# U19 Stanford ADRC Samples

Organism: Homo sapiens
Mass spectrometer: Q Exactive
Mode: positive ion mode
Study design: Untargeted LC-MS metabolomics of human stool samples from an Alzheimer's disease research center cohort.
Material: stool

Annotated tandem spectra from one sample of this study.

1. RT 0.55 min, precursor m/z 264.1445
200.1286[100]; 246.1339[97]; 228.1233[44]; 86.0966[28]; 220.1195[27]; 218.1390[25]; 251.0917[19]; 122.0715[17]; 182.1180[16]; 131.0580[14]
Ion C11H22NO6+, likely [M+H]+ of C11H21NO6; structure open.
Peak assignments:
m/z 86.0966 C5H12N+
m/z 182.1180 C10H16NO2+ (loss of CH6O4)
m/z 200.1286 C10H18NO3+ (loss of CH2O2 + H2O)
m/z 218.1390 C10H20NO4+ (loss of CH2O2)
m/z 228.1233 C11H18NO4+ (loss of 2 H2O)
m/z 246.1339 C11H20NO5+ (loss of H2O)
Structure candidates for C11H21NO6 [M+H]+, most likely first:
CC(C)CC(NCC(=O)C(O)C(O)CO)C(=O)O (0.19)
CC(C)CC(NCC1(O)OCC(O)C1O)C(=O)O (in silico) (0.06)
something else (0.75)

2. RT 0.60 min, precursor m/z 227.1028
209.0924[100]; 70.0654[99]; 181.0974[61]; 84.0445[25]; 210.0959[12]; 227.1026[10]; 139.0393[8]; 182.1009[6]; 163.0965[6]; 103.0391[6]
Ion formula C10H15N2O4+; adduct and structure open.
Peak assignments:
m/z 70.0654 C4H8N+
m/z 84.0445 C4H6NO+
m/z 103.0391 C4H7O3+
m/z 139.0393 C7H7O3+ (loss of C3H8N2O)
m/z 181.0974 C9H13N2O2+ (loss of CH2O2)
m/z 209.0924 C10H13N2O3+ (loss of H2O)
m/z 227.1026 precursor

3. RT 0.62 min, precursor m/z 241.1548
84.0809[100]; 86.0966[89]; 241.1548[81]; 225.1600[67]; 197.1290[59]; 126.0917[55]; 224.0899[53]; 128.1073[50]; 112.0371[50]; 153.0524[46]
Ion formula C12H21N2O3+; adduct and structure open.
Peak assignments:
m/z 84.0809 C5H10N+
m/z 86.0966 C5H12N+
m/z 126.0917 C7H12NO+
m/z 128.1073 C7H14NO+
m/z 197.1290 C10H17N2O2+ (loss of C2H4O)
m/z 241.1548 precursor

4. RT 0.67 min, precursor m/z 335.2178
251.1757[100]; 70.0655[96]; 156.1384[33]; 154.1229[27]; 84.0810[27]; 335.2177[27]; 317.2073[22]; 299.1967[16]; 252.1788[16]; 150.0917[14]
Ion C15H31N2O6+, likely [M+H]+ of C15H30N2O6; structure open.
Peak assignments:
m/z 70.0655 C4H8N+
m/z 84.0810 C5H10N+
m/z 150.0917 C9H12NO+
m/z 154.1229 C9H16NO+
m/z 156.1384 C9H18NO+
m/z 251.1757 C14H23N2O2+ (loss of CH8O4)
m/z 299.1967 C15H27N2O4+ (loss of 2 H2O)
m/z 317.2073 C15H29N2O5+ (loss of H2O)
m/z 335.2177 precursor

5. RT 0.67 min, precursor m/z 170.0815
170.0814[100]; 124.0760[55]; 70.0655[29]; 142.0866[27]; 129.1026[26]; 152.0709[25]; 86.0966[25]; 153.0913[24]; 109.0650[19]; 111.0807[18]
Ion formula C8H12NO3+; adduct and structure open.
Peak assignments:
m/z 70.0655 C4H8N+
m/z 86.0966 C5H12N+ (loss of C3O3)
m/z 109.0650 C7H9O+ (loss of CH3NO2)
m/z 111.0807 C7H11O+ (loss of CHNO2)
m/z 124.0760 C7H10NO+ (loss of CH2O2)
m/z 142.0866 C7H12NO2+ (loss of CO)
m/z 152.0709 C8H10NO2+ (loss of H2O)
m/z 170.0814 precursor

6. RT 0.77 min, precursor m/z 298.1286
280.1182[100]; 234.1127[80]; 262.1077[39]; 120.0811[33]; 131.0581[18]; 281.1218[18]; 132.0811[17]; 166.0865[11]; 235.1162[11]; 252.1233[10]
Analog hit: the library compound | O=CC(NC(Cc1ccccc1)C(=O)O)C(O)C(O)C(O)CO | [M+H]+ | delta -30.0106 | -CH2O. Likely C14H19NO6, observed as [M+H]+. The link is tentative.
Peak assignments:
m/z 120.0811 C8H10N+
m/z 132.0811 C9H10N+
m/z 166.0865 C9H12NO2+
m/z 234.1127 C13H16NO3+ (loss of CH2O2 + H2O)
m/z 252.1233 C13H18NO4+ (loss of CH2O2)
m/z 262.1077 C14H16NO4+ (loss of 2 H2O)
m/z 280.1182 C14H18NO5+ (loss of H2O)

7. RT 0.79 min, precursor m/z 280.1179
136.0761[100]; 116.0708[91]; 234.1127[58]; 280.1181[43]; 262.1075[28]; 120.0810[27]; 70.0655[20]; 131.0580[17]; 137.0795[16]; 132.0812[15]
Ion formula C14H18NO5+; adduct and structure open.
Peak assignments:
m/z 70.0655 C4H8N+
m/z 116.0708 C5H10NO2+
m/z 120.0810 C8H10N+
m/z 132.0812 C9H10N+
m/z 136.0761 C8H10NO+
m/z 234.1127 C13H16NO3+ (loss of CH2O2)
m/z 262.1075 C14H16NO4+ (loss of H2O)
m/z 280.1181 precursor

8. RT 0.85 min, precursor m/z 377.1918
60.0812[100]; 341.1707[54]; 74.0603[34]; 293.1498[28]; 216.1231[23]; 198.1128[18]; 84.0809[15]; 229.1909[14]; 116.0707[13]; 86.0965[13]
Tentative composition C16H29N2O8+.
Peak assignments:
m/z 60.0812 C3H10N+
m/z 74.0603 C3H8NO+
m/z 84.0809 C5H10N+
m/z 86.0965 C5H12N+
m/z 116.0707 C5H10NO2+
m/z 198.1128 C10H16NO3+
m/z 216.1231 C10H18NO4+
m/z 229.1909 C12H25N2O2+
m/z 293.1498 C15H21N2O4+ (loss of CH8O4)
m/z 341.1707 C16H25N2O6+ (loss of 2 H2O)

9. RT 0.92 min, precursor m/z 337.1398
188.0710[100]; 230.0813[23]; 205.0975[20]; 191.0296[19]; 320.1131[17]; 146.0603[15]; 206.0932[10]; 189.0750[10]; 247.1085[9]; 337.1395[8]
Ion C16H21N2O6+, likely [M+H]+ of C16H20N2O6; structure open.
Peak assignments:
m/z 146.0603 C9H8NO+
m/z 188.0710 C11H10NO2+
m/z 191.0296 C5H7N2O6+
m/z 205.0975 C11H13N2O2+
m/z 206.0932 C12H14O3+•
m/z 230.0813 C13H12NO3+
m/z 247.1085 C13H15N2O3+ (loss of C3H6O3)
m/z 320.1131 C16H18NO6+ (loss of NH3)
m/z 337.1395 precursor
Structure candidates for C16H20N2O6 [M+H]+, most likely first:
NC(Cc1cn(C2OC(CO)C(O)C2O)c2ccccc12)C(=O)O (in silico) (0.19)
NC(Cc1cn(C2OCC(O)C(O)C2O)c2ccccc12)C(=O)O (0.10)
NC(Cc1c(C2OCC(O)C(O)C2O)[nH]c2ccccc12)C(=O)O (0.05)
something else (0.66)

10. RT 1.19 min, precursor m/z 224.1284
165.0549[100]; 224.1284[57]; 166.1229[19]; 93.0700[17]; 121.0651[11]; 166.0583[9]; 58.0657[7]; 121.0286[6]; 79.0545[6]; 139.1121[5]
Ion formula C12H18NO3+; adduct and structure open.
Peak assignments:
m/z 58.0657 C3H8N+
m/z 79.0545 C6H7+
m/z 93.0700 C7H9+
m/z 121.0286 C7H5O2+
m/z 121.0651 C8H9O+
m/z 139.1121 C9H15O+ (loss of C3H3NO2)
m/z 165.0549 C9H9O3+ (loss of C3H9N)
m/z 166.1229 C10H16NO+ (loss of C2H2O2)
m/z 224.1284 precursor

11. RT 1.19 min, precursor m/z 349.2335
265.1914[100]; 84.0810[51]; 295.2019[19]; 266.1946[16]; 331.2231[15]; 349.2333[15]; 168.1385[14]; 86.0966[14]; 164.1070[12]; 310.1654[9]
Ion C16H33N2O6+, likely [M+H]+ of C16H32N2O6; structure open.
Peak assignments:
m/z 84.0810 C5H10N+
m/z 86.0966 C5H12N+
m/z 164.1070 C10H14NO+
m/z 168.1385 C10H18NO+
m/z 265.1914 C15H25N2O2+ (loss of CH8O4)
m/z 295.2019 C16H27N2O3+ (loss of 3 H2O)
m/z 331.2231 C16H31N2O5+ (loss of H2O)
m/z 349.2333 precursor

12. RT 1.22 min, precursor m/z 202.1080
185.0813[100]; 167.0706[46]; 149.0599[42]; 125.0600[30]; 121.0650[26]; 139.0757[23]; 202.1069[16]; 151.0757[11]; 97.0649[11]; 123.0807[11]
Ion C9H16NO4+, likely [M+NH4]+ of C9H12O4; structure open.
Peak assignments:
m/z 97.0649 C6H9O+
m/z 121.0650 C8H9O+ (loss of CH7NO3)
m/z 123.0807 C8H11O+ (loss of CH5NO3)
m/z 125.0600 C7H9O2+ (loss of C2H7NO2)
m/z 139.0757 C8H11O2+ (loss of CH5NO2)
m/z 149.0599 C9H9O2+ (loss of 2 H2O + NH3)
m/z 167.0706 C9H11O3+ (loss of H2O + NH3)
m/z 185.0813 C9H13O4+ (loss of NH3)
m/z 202.1069 precursor

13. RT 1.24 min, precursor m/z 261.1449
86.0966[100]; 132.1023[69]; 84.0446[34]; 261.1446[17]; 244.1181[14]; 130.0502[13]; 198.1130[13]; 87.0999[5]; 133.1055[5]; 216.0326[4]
Level 2: gamma-Glutamylleucine | C11H20N2O5 | [M+H]+ | CC(C)CC(N=C(O)CCC(N)C(=O)O)C(=O)O Stereochemistry is not determined.
Peak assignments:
m/z 84.0446 C4H6NO+
m/z 86.0966 C5H12N+
m/z 130.0502 C5H8NO3+
m/z 132.1023 C6H14NO2+
m/z 198.1130 C10H16NO3+ (loss of CH5NO2)
m/z 244.1181 C11H18NO5+ (loss of NH3)
m/z 261.1446 precursor

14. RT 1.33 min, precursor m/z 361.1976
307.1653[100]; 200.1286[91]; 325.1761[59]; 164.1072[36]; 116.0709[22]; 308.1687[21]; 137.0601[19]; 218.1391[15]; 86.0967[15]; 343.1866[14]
Ion C16H29N2O7+, likely [M+H]+ of C16H28N2O7; structure open.
Peak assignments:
m/z 86.0967 C5H12N+
m/z 116.0709 C5H10NO2+
m/z 137.0601 C8H9O2+
m/z 164.1072 C10H14NO+
m/z 200.1286 C10H18NO3+
m/z 218.1391 C10H20NO4+
m/z 307.1653 C16H23N2O4+ (loss of 3 H2O)
m/z 325.1761 C16H25N2O5+ (loss of 2 H2O)
m/z 343.1866 C16H27N2O6+ (loss of H2O)

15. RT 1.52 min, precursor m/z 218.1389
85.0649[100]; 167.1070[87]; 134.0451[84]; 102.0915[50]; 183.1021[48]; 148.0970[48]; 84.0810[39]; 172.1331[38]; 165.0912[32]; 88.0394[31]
Ion formula C10H20NO4+; adduct and structure open.
Peak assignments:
m/z 84.0810 C5H10N+
m/z 85.0649 C5H9O+
m/z 88.0394 C3H6NO2+
m/z 102.0915 C5H12NO+
m/z 134.0451 C4H8NO4+ (loss of C6H12)
m/z 148.0970 C6H14NO3+ (loss of C4H6O)
m/z 165.0912 C10H13O2+ (loss of 2 H2O + NH3)
m/z 172.1331 C9H18NO2+ (loss of CH2O2)
m/z 183.1021 C10H15O3+ (loss of H2O + NH3)

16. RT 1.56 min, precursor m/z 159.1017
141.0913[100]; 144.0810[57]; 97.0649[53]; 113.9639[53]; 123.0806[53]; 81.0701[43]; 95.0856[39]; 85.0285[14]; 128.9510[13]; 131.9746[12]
Ion formula C8H15O3+; adduct and structure open.
Peak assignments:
m/z 81.0701 C6H9+ (loss of C2H6O3)
m/z 85.0285 C4H5O2+ (loss of C4H10O)
m/z 95.0856 C7H11+ (loss of CH2O2 + H2O)
m/z 97.0649 C6H9O+ (loss of C2H6O2)
m/z 123.0806 C8H11O+ (loss of 2 H2O)
m/z 141.0913 C8H13O2+ (loss of H2O)

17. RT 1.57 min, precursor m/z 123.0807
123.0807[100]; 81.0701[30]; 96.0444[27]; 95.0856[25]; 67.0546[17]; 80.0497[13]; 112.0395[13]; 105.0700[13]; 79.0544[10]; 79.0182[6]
Ion formula C8H11O+; adduct and structure open.
Peak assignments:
m/z 67.0546 C5H7+ (loss of C3H4O)
m/z 79.0182 C5H3O+ (loss of C3H8)
m/z 79.0544 C6H7+ (loss of C2H4O)
m/z 81.0701 C6H9+ (loss of C2H2O)
m/z 95.0856 C7H11+ (loss of CO)
m/z 105.0700 C8H9+ (loss of H2O)
m/z 123.0807 precursor

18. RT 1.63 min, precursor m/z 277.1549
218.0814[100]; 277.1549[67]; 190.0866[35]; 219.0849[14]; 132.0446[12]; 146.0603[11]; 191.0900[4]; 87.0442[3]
Ion C15H21N2O3+, likely [M]+ of C15H21N2O3; structure open.
Peak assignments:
m/z 132.0446 C8H6NO+
m/z 146.0603 C9H8NO+
m/z 190.0866 C11H12NO2+ (loss of C4H9NO)
m/z 218.0814 C12H12NO3+ (loss of C3H9N)
m/z 277.1549 precursor
Structure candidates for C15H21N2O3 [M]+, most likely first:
C[N+](C)(C)CCOC(=O)CC1C(=O)Nc2ccccc21 (in silico) (0.13)
something else (0.87)

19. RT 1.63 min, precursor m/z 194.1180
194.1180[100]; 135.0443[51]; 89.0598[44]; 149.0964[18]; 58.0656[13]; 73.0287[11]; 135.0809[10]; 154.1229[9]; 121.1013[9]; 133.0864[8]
Ion formula C11H16NO2+; adduct and structure open.
Peak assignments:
m/z 58.0656 C3H8N+
m/z 73.0287 C3H5O2+
m/z 121.1013 C9H13+ (loss of C2H3NO2)
m/z 135.0443 C8H7O2+ (loss of C3H9N)
m/z 135.0809 C9H11O+ (loss of C2H5NO)
m/z 149.0964 C10H13O+ (loss of CH3NO)
m/z 194.1180 precursor

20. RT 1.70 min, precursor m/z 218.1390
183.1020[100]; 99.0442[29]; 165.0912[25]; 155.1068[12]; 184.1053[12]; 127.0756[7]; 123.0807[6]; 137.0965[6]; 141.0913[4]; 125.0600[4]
Ion formula C10H20NO4+; adduct and structure open.
Peak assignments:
m/z 99.0442 C5H7O2+
m/z 123.0807 C8H11O+ (loss of C2H9NO3)
m/z 127.0756 C7H11O2+ (loss of C3H9NO2)
m/z 137.0965 C9H13O+ (loss of CH7NO3)
m/z 141.0913 C8H13O2+ (loss of C2H7NO2)
m/z 155.1068 C9H15O2+ (loss of CH5NO2)
m/z 165.0912 C10H13O2+ (loss of 2 H2O + NH3)
m/z 183.1020 C10H15O3+ (loss of H2O + NH3)

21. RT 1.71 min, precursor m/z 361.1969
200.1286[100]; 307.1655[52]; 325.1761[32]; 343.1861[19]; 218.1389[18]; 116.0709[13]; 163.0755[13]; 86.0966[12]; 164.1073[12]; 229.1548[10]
Ion C16H29N2O7+, likely [M+H]+ of C16H28N2O7; structure open. Likely class: Carboxylic acids and derivatives.
Peak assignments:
m/z 86.0966 C5H12N+
m/z 116.0709 C5H10NO2+
m/z 163.0755 C10H11O2+
m/z 164.1073 C10H14NO+
m/z 200.1286 C10H18NO3+
m/z 218.1389 C10H20NO4+
m/z 229.1548 C11H21N2O3+
m/z 307.1655 C16H23N2O4+ (loss of 3 H2O)
m/z 325.1761 C16H25N2O5+ (loss of 2 H2O)
m/z 343.1861 C16H27N2O6+ (loss of H2O)

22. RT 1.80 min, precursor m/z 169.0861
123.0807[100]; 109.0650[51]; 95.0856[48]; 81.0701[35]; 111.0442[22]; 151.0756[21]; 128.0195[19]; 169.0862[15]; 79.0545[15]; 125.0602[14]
Ion formula C9H13O3+; adduct and structure open.
Peak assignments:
m/z 79.0545 C6H7+ (loss of C3H6O3)
m/z 81.0701 C6H9+ (loss of C3H4O3)
m/z 95.0856 C7H11+ (loss of C2H2O3)
m/z 109.0650 C7H9O+ (loss of C2H4O2)
m/z 111.0442 C6H7O2+ (loss of C3H6O)
m/z 123.0807 C8H11O+ (loss of CH2O2)
m/z 125.0602 C7H9O2+ (loss of C2H4O)
m/z 151.0756 C9H11O2+ (loss of H2O)
m/z 169.0862 precursor

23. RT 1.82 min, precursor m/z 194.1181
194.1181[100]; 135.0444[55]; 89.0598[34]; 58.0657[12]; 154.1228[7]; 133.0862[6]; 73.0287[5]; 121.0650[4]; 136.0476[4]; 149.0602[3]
Ion formula C11H16NO2+; adduct and structure open.
Peak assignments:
m/z 58.0657 C3H8N+
m/z 73.0287 C3H5O2+
m/z 121.0650 C8H9O+ (loss of C3H7NO)
m/z 135.0444 C8H7O2+ (loss of C3H9N)
m/z 149.0602 C9H9O2+ (loss of C2H7N)
m/z 194.1181 precursor
Structure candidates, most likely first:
(3-carboxyphenyl)methyl-trimethylazanium, C[N+](C)(C)Cc1cccc(C(=O)O)c1 as [M]+ (0.22)
(4-carboxyphenyl)methyl-trimethylazanium, C[N+](C)(C)Cc1ccc(C(=O)O)cc1 as [M]+ (0.17)
1,3-Benzodioxolylbutanamine, CCC(N)Cc1ccc2c(c1)OCO2 as [M+H]+ (0.11)
C[N+](C)(C)CC(=O)c1ccc(O)cc1 as [M]+ (in silico) (0.03)
something else (0.47)

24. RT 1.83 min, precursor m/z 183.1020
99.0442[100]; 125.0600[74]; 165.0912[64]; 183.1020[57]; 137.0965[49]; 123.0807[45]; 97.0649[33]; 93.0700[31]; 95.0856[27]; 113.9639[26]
Ion formula C10H15O3+; adduct and structure open.
Peak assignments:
m/z 93.0700 C7H9+ (loss of C3H6O3)
m/z 95.0856 C7H11+ (loss of C3H4O3)
m/z 97.0649 C6H9O+ (loss of C4H6O2)
m/z 99.0442 C5H7O2+ (loss of C5H8O)
m/z 123.0807 C8H11O+ (loss of C2H4O2)
m/z 125.0600 C7H9O2+ (loss of C3H6O)
m/z 137.0965 C9H13O+ (loss of CH2O2)
m/z 165.0912 C10H13O2+ (loss of H2O)
m/z 183.1020 precursor

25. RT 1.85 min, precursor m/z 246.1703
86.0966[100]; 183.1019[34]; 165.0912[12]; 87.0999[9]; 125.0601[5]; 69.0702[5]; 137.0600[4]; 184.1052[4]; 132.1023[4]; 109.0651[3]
Ion formula C12H24NO4+; adduct and structure open.
Peak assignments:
m/z 69.0702 C5H9+
m/z 86.0966 C5H12N+
m/z 125.0601 C7H9O2+
m/z 165.0912 C10H13O2+ (loss of C2H11NO2)
m/z 183.1019 C10H15O3+ (loss of C2H9NO)

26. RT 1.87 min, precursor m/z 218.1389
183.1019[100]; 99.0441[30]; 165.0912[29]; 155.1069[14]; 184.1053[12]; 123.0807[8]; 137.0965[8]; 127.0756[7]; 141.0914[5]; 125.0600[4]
Ion C10H20NO4+, likely [M+NH4]+ of C10H16O4; structure open.
Peak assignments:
m/z 99.0441 C5H7O2+
m/z 123.0807 C8H11O+ (loss of C2H9NO3)
m/z 125.0600 C7H9O2+ (loss of C3H11NO2)
m/z 127.0756 C7H11O2+ (loss of C3H9NO2)
m/z 137.0965 C9H13O+ (loss of CH7NO3)
m/z 141.0914 C8H13O2+ (loss of C2H7NO2)
m/z 155.1069 C9H15O2+ (loss of CH5NO2)
m/z 165.0912 C10H13O2+ (loss of 2 H2O + NH3)
m/z 183.1019 C10H15O3+ (loss of H2O + NH3)
Structure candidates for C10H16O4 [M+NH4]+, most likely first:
6,9-dioxo-decanoic acid, CC(=O)CCC(=O)CCCCC(=O)O (0.18)
something else (0.82)

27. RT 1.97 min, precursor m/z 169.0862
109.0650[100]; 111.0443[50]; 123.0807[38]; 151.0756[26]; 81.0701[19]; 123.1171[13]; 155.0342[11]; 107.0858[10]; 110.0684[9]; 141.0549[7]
Ion formula C9H13O3+; adduct and structure open.
Peak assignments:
m/z 81.0701 C6H9+ (loss of C3H4O3)
m/z 107.0858 C8H11+ (loss of CH2O3)
m/z 109.0650 C7H9O+ (loss of C2H4O2)
m/z 111.0443 C6H7O2+ (loss of C3H6O)
m/z 123.0807 C8H11O+ (loss of CH2O2)
m/z 141.0549 C7H9O3+ (loss of C2H4)
m/z 151.0756 C9H11O2+ (loss of H2O)

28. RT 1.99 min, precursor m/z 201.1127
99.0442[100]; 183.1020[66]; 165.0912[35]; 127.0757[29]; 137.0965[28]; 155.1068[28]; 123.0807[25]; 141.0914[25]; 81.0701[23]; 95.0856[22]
Ion formula C10H17O4+; adduct and structure open.
Peak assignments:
m/z 81.0701 C6H9+
m/z 95.0856 C7H11+
m/z 99.0442 C5H7O2+
m/z 123.0807 C8H11O+ (loss of C2H6O3)
m/z 127.0757 C7H11O2+ (loss of C3H6O2)
m/z 137.0965 C9H13O+ (loss of CH2O2 + H2O)
m/z 141.0914 C8H13O2+ (loss of C2H4O2)
m/z 155.1068 C9H15O2+ (loss of CH2O2)
m/z 165.0912 C10H13O2+ (loss of 2 H2O)
m/z 183.1020 C10H15O3+ (loss of H2O)

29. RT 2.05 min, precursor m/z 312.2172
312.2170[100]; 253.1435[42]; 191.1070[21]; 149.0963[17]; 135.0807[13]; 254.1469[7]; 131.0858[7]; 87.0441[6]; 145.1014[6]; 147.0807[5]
Ion C17H30NO4+, likely [M]+ of C17H30NO4; structure open.
Peak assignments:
m/z 87.0441 C4H7O2+
m/z 131.0858 C10H11+
m/z 135.0807 C9H11O+
m/z 145.1014 C11H13+
m/z 147.0807 C10H11O+
m/z 149.0963 C10H13O+
m/z 253.1435 C14H21O4+ (loss of C3H9N)
m/z 312.2170 precursor
Structure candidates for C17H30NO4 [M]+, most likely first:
C[N+](C)(C)CCOC(=O)CC1CCC(=O)C1CC=CCCO (in silico) (0.11)
something else (0.89)

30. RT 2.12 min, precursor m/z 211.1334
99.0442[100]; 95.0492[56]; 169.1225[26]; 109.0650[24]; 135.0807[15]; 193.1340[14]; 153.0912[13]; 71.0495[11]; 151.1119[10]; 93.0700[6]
Ion formula C12H19O3+; adduct and structure open.
Peak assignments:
m/z 71.0495 C4H7O+
m/z 93.0700 C7H9+
m/z 95.0492 C6H7O+
m/z 99.0442 C5H7O2+
m/z 109.0650 C7H9O+
m/z 135.0807 C9H11O+ (loss of C3H8O2)
m/z 151.1119 C10H15O+ (loss of C2H4O2)
m/z 153.0912 C9H13O2+ (loss of C3H6O)
m/z 169.1225 C10H17O2+ (loss of C2H2O)
